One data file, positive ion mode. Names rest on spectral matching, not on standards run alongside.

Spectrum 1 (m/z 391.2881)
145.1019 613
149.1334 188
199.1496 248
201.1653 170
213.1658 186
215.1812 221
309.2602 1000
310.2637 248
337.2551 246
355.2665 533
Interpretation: [M+H]+ of 12-Ketolithocholic acid (C24H38O4); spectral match. CC(CCC(=O)O)C1CCC2C3CCC4CC(O)CCC4(C)C3CC(=O)C12C No standard was run, so an isomer is possible. (Lipids and lipid-like molecules > Steroids and steroid derivatives). Retention time: 336 s.
Fragment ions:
  149.1334 C11H17+
  145.1019 C11H13+

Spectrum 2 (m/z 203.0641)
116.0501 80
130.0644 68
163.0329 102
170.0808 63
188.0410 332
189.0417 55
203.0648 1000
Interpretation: Ion C11H11N2S+, likely [M+H]+ of C11H10N2S; structure open. Likely class: Benzimidazoles. Retention time: 721 s.
Possible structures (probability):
  1,6-dimethyl-[1,3]thiazolo[3,2-a]benzimidazole, Cc1ccc2c(c1)nc1scc(C)n12 as [M+H]+ (0.27)
  1,4-dimethyl-[1,3]thiazolo[3,2-a]benzimidazol-4-ium, Cc1csc2n1c1ccccc1[n+]2C as [M]+ (0.15)
  Cc1ccc2nc3scc(C)n3c2c1 as [M+H]+ (in silico) (0.10)
  none of these (0.48)
Fragment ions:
  203.0648 C11H11N2S+ precursor
  163.0329 C8H7N2S+ loss of C3H4
  130.0644 C9H8N+ loss of C2H3NS
  116.0501 C8H6N+ loss of C3H5NS

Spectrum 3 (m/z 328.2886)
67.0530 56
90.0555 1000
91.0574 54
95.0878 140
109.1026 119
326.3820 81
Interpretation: Composition C19H38NO3+; not identified further. Retention time: 462 s.
Possible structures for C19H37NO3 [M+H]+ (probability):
  2-[hexadecanoyl(methyl)amino]acetic acid, CCCCCCCCCCCCCCCC(=O)N(C)CC(=O)O (0.10)
  Ala-C16:0, CCCCCCCCCCCCCCCC(=O)NC(C)C(=O)O (0.07)
  none of these (0.83)
Fragment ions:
  90.0555 C3H8NO2+
  67.0530 C5H7+

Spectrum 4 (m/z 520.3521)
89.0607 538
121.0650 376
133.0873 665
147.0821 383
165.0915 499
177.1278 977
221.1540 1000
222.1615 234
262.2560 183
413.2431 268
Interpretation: Composition C26H50NO9+; not identified further. Retention time: 334 s.
Fragment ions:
  221.1540 C14H21O2+
  177.1278 C12H17O+
  165.0915 C10H13O2+
  121.0650 C8H9O+
  89.0607 C4H9O2+

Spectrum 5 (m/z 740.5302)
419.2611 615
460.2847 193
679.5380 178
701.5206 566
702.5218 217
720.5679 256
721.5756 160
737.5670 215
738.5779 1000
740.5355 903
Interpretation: Not annotated. Retention time: 631 s.

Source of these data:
Sample origin: Homo sapiens
Instrument: maXis
Preparation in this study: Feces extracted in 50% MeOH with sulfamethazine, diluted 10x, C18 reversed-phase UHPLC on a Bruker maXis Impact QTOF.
Run details: extract: 50% methanol; method: C18 RP-UHPLC, Bruker maXis Impact; treatment: with buffer; clinical group: HIV infection with opioid and methamphetamine addiction; material: feces
Study: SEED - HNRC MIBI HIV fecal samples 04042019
